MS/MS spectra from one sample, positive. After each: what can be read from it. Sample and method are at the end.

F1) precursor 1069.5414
m/z 337.2519,24% 462.2648,100% 463.2693,28% 464.2637,13% 480.2773,69% 481.2768,19% 498.2871,40% 499.2908,16% 500.2124,49% 500.2969,13% 501.2159,20% 516.2979,60% 517.3073,33% 518.2144,16% 520.2654,16% 538.2786,41% 554.2573,17% 596.3212,12% 961.4668,17% [C45H80KNO14S2+•] 962.4838,17% 979.4863,15% [C48H80KN2O12S2+ (C4H10O2 lost)] 997.4980,17% [C52H82KN2O10S2+ (H8O4 lost)] 998.4977,13% [C48H83KN2O13S2+•] 1015.5051,19% [C48H84KN2O14S2+ (C4H6 lost)] 1033.5212,12% [C52H86KN2O12S2+ (2 H2O lost)] 1034.5231,19% 1051.5380,22% [C52H88KN2O13S2+ (H2O lost)] 1069.5487,55% [C52H90KN2O14S2+ precursor]
Assignment: Ion formula C52H90KN2O14S2+; adduct and structure open. This ion alone may not settle the call. Confidence 0.97. Retention time: 4.3 min.

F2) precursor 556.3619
m/z 107.0875,8% 120.0824,45% 159.1171,9% [C12H15+] 166.0873,100% [C9H12NO2+ (piece *NC(Cc1ccccc1)C(=O)O)] 167.0894,9% 187.1499,9% 199.1484,14% [C15H19+] 201.1658,10% 209.1357,32% 210.1398,8% 211.1468,14% [C16H19+] 213.1644,19% [C16H21+] 225.1626,10% [C17H21+] 227.1428,27% [C16H19O+] 227.1779,15% [C17H23+] 229.1596,9% [C16H21O+] 248.1274,31% [C14H18NO3+ (piece *C(C)CCC(=O)NC(Cc1ccccc1)C(=O)O)] 255.1720,10% 295.2083,8% 295.2430,11% [C22H31+] 309.2584,13% [C23H33+] 319.2408,38% [C24H31+] 320.2444,15% 337.2509,84% [C24H33O+] 338.2551,26% 355.2618,18% [C24H35O2+] 502.3307,41% [C33H44NO3+ (3 H2O lost)] 503.3344,14%
Assignment: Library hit: Phe-CA; C33H49NO6; [M+H]+; CC(CCC(=O)NC(Cc1ccccc1)C(=O)O)C1CCC2C3C(O)CC4CC(O)CCC4(C)C3CC(O)C12C. Retention time: 5.3 min.

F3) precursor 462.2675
m/z 105.0704,12% [C8H9+] 119.0866,12% [C9H11+] 126.0243,43% 131.0823,14% 135.1194,20% 157.1024,27% [C12H13+] 159.1218,28% 161.1317,12% [C12H17+] 169.1048,13% [C10H17S+] 185.1346,21% [C11H21S+] 199.1505,40% [C12H23S+] 201.1551,13% 208.0649,100% [C7H14NO4S+] 209.0697,18% 209.1337,36% [C16H17+] 210.1289,17% [C15H16N+] 211.1479,12% [C16H19+] 213.1651,31% [C16H21+] 227.1438,72% [C16H19O+] 227.1800,20% [C17H23+] 229.1629,15% [C13H25OS+] 241.1662,14% 243.1771,12% [C14H27OS+] 263.1761,15% 319.2393,27% 337.2546,88% 338.2537,19% [C20H36NOS+] 462.2694,30% [C26H40NO4S+ precursor]
Assignment: Best ion formula, uncertain: C26H40NO4S+. Confidence 0.64. Retention time: 4.1 min.

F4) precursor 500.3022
m/z 110.0295,38% 159.1184,10% 192.0696,26% [C7H14NO3S+] 199.1492,16% [C15H19+] 201.1660,8% [C12H25S+] 209.1336,27% [C16H17+] 211.1478,7% [C16H19+] 213.1632,20% [C16H21+] 215.1796,9% [C16H23+] 225.1635,9% [C17H21+] 227.1435,30% [C16H19O+] 227.1771,14% 229.1594,8% [C16H21O+] 241.1587,8% [C17H21O+] 241.1948,8% [C18H25+] 253.1946,13% 295.2417,8% 309.2587,12% [C23H33+] 319.2413,41% [C24H31+] 320.2417,9% 335.2345,8% 337.2510,100% [C24H33O+] 338.2560,25% 355.2625,19% 410.2519,9% 446.2702,76% 447.2715,17% 464.2806,14% [C26H42NO4S+ (2 H2O lost)]
Assignment: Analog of Cys-CA (CC(CCC(=O)NC(CS)C(=O)O)C1CCC2C3C(O)CC4CC(O)CCC4(C)C3CC(O)C12C); mass difference -12.0000, -C. So [M+H]+ of C26H45NO6S. The scaffold is a hypothesis. Retention time: 4.4 min.

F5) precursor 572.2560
m/z 500.2173,3% 518.2286,8% [C27H29FN7O3+ (C2H2N2 lost)] 536.2355,14% [C29H27FN9O+ (2 H2O lost)] 537.2355,5% [C29H29N8O3+ (H2FN lost)] 554.2436,100% [C29H29FN9O2+ (H2O lost)] 554.7437,9% 555.2477,24% 556.2482,6% 572.2551,85% [C29H31FN9O3+ precursor]
Assignment: C29H31FN9O3+ fits the precursor and fragments; [M+H]+ of C29H30FN9O3. Structure not assigned. Retention time: 3.8 min.

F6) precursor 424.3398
m/z 95.0859,4% [C7H11+] 97.1005,3% [C7H13+] 105.0735,4% 107.0889,6% 109.1020,5% [C8H13+] 119.0864,5% [C9H11+] 121.1025,5% [C9H13+] 123.1150,3% 133.1041,3% 135.1174,7% [C10H15+] 144.1031,20% [C7H14NO2+] 145.1046,3% 147.1156,6% 148.1216,3% 151.1064,3% 161.1331,4% [C12H17+] 163.1490,4% [C12H19+] 173.1296,3% 175.1496,2% [C13H19+] 199.1478,3% [C15H19+] 201.1670,3% 213.1666,4% 245.2298,3% 263.2384,6% [C18H31O+] 281.1710,2% 355.2607,4% 365.2706,2% [C22H37O4+ (C3H9N lost)] 424.3392,100% [C25H46NO4+ precursor]
Assignment: Ion formula C25H46NO4+; adduct and structure open. Confidence 1.00. Retention time: 5.8 min.

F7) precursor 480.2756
m/z 126.0228,100% [C2H8NO3S+] 145.1017,20% [C11H13+] 147.1178,13% [C11H15+] 157.1018,19% [C12H13+] 159.1182,18% [C12H15+] 171.1171,11% [C13H15+] 173.1308,11% 183.1180,16% [C14H15+] 185.1357,18% [C11H21S+] 197.1355,17% [C12H21S+] 199.1485,28% [C15H19+] 208.0636,98% [C7H14NO4S+] 211.1491,30% [C16H19+] 213.1649,23% [C16H21+] 225.1658,13% [C14H25S+] 227.1470,19% [C13H23OS+] 229.1617,13% [C13H25OS+] 239.1791,11% [C18H23+] 241.1979,21% [C15H29S+] 252.1888,11% [C19H24+•] 253.1575,13% [C18H21O+] 319.2378,12% 335.2354,30% [C24H31O+] 337.2534,31% [C24H33O+] 353.2455,13% [C24H33O2+] 460.2451,13% 462.2629,34% 463.2717,13%
Assignment: [M+H-2H2O]+ of C26H45NO7S: Taurocholic acid, CC(CCC(=O)NCCS(=O)(=O)O)C1CCC2C3C(O)CC4CC(O)CCC4(C)C3CC(O)C12C, or an isomer much like it. Class: Steroids and steroid derivatives. Confidence 0.93. Retention time: 3.4 min.
Candidates for C26H45NO7S [M+H-2H2O]+, with the chance of each: Taurocholic acid, CC(CCC(=O)NCCS(=O)(=O)O)C1CCC2C3C(O)CC4CC(O)CCC4(C)C3CC(O)C12C 48%; CC(CCC(=O)NCCS(=O)(=O)O)C1C(O)CC2C3C(O)CC4CC(O)CCC4(C)C3CCC21C 11%; CC(CCC(=O)NCCS(=O)(=O)O)C1CCC2C3(O)CCC4CC(O)CCC4(C)C3CC(O)C12C 6%; not listed 35%

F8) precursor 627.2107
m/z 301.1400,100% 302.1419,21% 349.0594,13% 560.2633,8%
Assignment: Unassigned. Retention time: 7.4 min.

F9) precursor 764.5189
m/z 133.0977,9% 146.9830,8% 161.1283,8% 184.0740,87% [C5H15NO4P+] 200.9481,10% 203.1795,11% [C15H23+] 226.9531,27% 263.2342,14% 301.1391,100% [C11H26O7P+] 302.1463,21% 330.2699,13% 336.9353,7% 337.2719,69% [C21H37O3+] 338.2711,16% [C20H36NO3+] 355.0677,7% 391.2752,8% 485.3615,20% 528.4818,9% 560.2130,18% 560.2559,36% 561.2655,11% 562.2238,8% 562.2797,8% 623.4005,9% 623.4993,94% 624.4331,11% 624.5090,41% 625.4998,8%
Assignment: Ion formula C43H75NO8P+; adduct and structure open. Confidence 0.97. Retention time: 8.7 min.

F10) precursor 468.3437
m/z 95.0898,5% 97.0914,5% 130.0462,7% 137.1042,6% 142.0256,7% [C2H9NO4P+] 155.0127,11% 165.0962,5% 173.0267,6% 185.0945,6% [C6H18O4P+] 202.1677,5% 204.0421,5% 207.1025,5% [C12H15O3+] 215.0934,5% 230.0869,5% 240.9972,6% 271.0880,9% 272.0964,7% 294.1736,6% 294.3165,100% [C20H40N+] 295.3141,35% 296.3345,8% 301.1423,6% 312.3253,38% [C20H42NO+] 351.1942,5% 392.2444,5% 392.3072,5% 393.2916,6% 413.1230,5%
Assignment: Ion formula C23H51NO6P+; adduct and structure open. Confidence 0.96. Retention time: 6.5 min.

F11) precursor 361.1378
m/z 185.1088,7% [C12H13N2+] 199.0884,7% 199.1242,16% [C13H15N2+] 200.0960,31% [C12H12N2O+•] 201.0962,3% 213.1036,17% [C13H13N2O+] 214.1090,6% 227.0694,4% 227.1189,23% [C14H15N2O+] 228.0872,8% [C10H14NO5+] 241.1001,15% 242.0999,4% 245.1315,4% 255.1132,38% [C15H15N2O2+] 256.1172,6% 260.1122,4% 271.1086,4% 272.1147,4% [C12H18NO6+ (C6H3N lost)] 273.1229,100% [C15H17N2O3+ (C3H4O3 lost)] 274.1255,15% 283.1071,27% [C16H15N2O3+ (C2H6O3 lost)] 284.1125,6% 301.1168,38% [C16H17N2O4+ (C2H4O2 lost)] 302.1202,5% 333.1449,7% [C17H21N2O5+ (CO lost)] 343.1263,4%
Assignment: C18H21N2O6+; most likely C18H20N2O6 as [M+H]+. No structure assigned. Confidence 0.94. Retention time: 3.1 min.
Candidates for C18H20N2O6 [M+H]+, with the chance of each: CC1=C(CCC(=O)O)C(=Cc2[nH]c(C=O)c(C)c2CCC(=O)O)NC1=O (in silico) 9%; Cc1c(-c2[nH]c(C=O)c(CCC(=O)O)c2C)[nH]c(C=O)c1CCC(=O)O (in silico) 3%; Cc1c(C=O)[nH]c(-c2[nH]c(C=O)c(C)c2CCC(=O)O)c1CCC(=O)O (in silico) 3%; not listed 85%

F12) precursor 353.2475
m/z 109.1031,8% 143.0853,17% [C11H11+] 145.1044,13% 147.1181,10% [C11H15+] 155.0870,10% 157.1039,14% 169.1027,8% 170.1099,14% [C13H14+•] 171.1149,14% 183.1157,15% [C14H15+] 184.1234,13% 185.1283,10% 187.1139,16% 195.0162,10% 196.1246,8% 197.1297,17% 211.1499,30% [C16H19+] 225.1286,8% [C16H17O+] 231.1410,10% 243.1372,93% [C16H19O2+] 244.1418,13% 245.1560,10% 253.1544,17% 257.1541,100% [C17H21O2+ (C7H12 lost)] 258.1558,20% 271.1646,12% 297.1873,9% [C20H25O2+ (C4H8 lost)] 353.2448,41% [C24H33O2+ precursor]
Assignment: Ion formula C24H33O2+; adduct and structure open. Confidence 0.99. Retention time: 4.8 min.

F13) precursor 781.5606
m/z 213.1660,3% 337.2524,9% [C24H33O+] 355.2609,100% [C24H35O2+] 356.2660,28% 357.2707,4% 373.2718,38% [C24H37O3+] 374.2744,12%
Assignment: Ion formula C48H77O8+; adduct and structure open. Class: Steroids and steroid derivatives. Confidence 1.00. Retention time: 5.4 min.

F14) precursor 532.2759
m/z 126.0243,16% 142.0005,27% 145.1025,12% [C11H13+] 159.1166,14% [C12H15+] 199.1472,31% [C15H19+] 208.0628,19% [C7H14NO4S+] 209.1338,27% [C16H17+] 211.1490,16% [C16H19+] 213.1651,29% [C16H21+] 224.0404,39% [C7H14NO3S2+] 225.1643,16% [C17H21+] 227.1419,38% [C16H19O+] 227.1792,25% [C17H23+] 241.1622,11% [C14H25OS+] 241.1986,14% [C15H29S+] 295.2391,11% 319.2422,56% [C24H31+] 320.2442,12% 337.2521,100% [C24H33O+] 338.2504,19% 355.2614,15% [C24H35O2+] 462.2667,61% [C26H40NO4S+ (H6O2S lost)] 463.2629,11% 478.2460,51% [C26H40NO3S2+ (3 H2O lost)] 479.2471,22% 480.2759,14% [C26H42NO5S+ (H4OS lost)] 500.2143,31% 518.2245,33%
Assignment: Formula only (level 4): ion C26H46NO6S2+; adduct uncertain. Retention time: 4.2 min.

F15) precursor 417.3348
m/z 107.0866,20% [C8H11+] 109.1018,46% [C8H13+] 121.1037,21% 131.0870,19% 133.1014,32% [C10H13+] 145.0993,25% 147.1182,38% [C11H15+] 157.1014,27% [C12H13+] 159.1206,28% 161.1306,21% 173.1351,36% 185.1308,30% 187.1487,25% [C14H19+] 197.1319,21% [C15H17+] 199.1467,34% [C15H19+] 201.1657,23% 213.1643,67% [C16H21+] 225.1627,20% [C17H21+] 231.1762,26% [C16H23O+] 253.1901,28% 255.2117,72% [C19H27+] 271.2065,19% [C19H27O+] 363.3014,28% 381.3150,100% [C27H41O+ (2 H2O lost)] 382.3134,28% 383.2929,23% [C26H39O2+ (CH6O lost)] 399.3254,32% [C27H43O2+ (H2O lost)] 417.3375,40% [C27H45O3+ precursor]
Assignment: Ion formula C27H45O3+; adduct and structure open. Class: Steroids and steroid derivatives. Confidence 1.00. Retention time: 5.3 min.

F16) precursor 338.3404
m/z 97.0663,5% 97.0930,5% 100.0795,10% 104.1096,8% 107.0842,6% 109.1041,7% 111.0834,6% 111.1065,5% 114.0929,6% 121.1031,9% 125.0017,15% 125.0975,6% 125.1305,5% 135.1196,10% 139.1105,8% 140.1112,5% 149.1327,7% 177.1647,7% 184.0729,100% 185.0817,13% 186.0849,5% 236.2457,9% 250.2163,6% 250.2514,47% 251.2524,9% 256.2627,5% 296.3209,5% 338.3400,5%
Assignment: No annotation. Retention time: 8.3 min.

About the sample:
Source given for the study: animalia
Mass spectrometer: maXis
Preparation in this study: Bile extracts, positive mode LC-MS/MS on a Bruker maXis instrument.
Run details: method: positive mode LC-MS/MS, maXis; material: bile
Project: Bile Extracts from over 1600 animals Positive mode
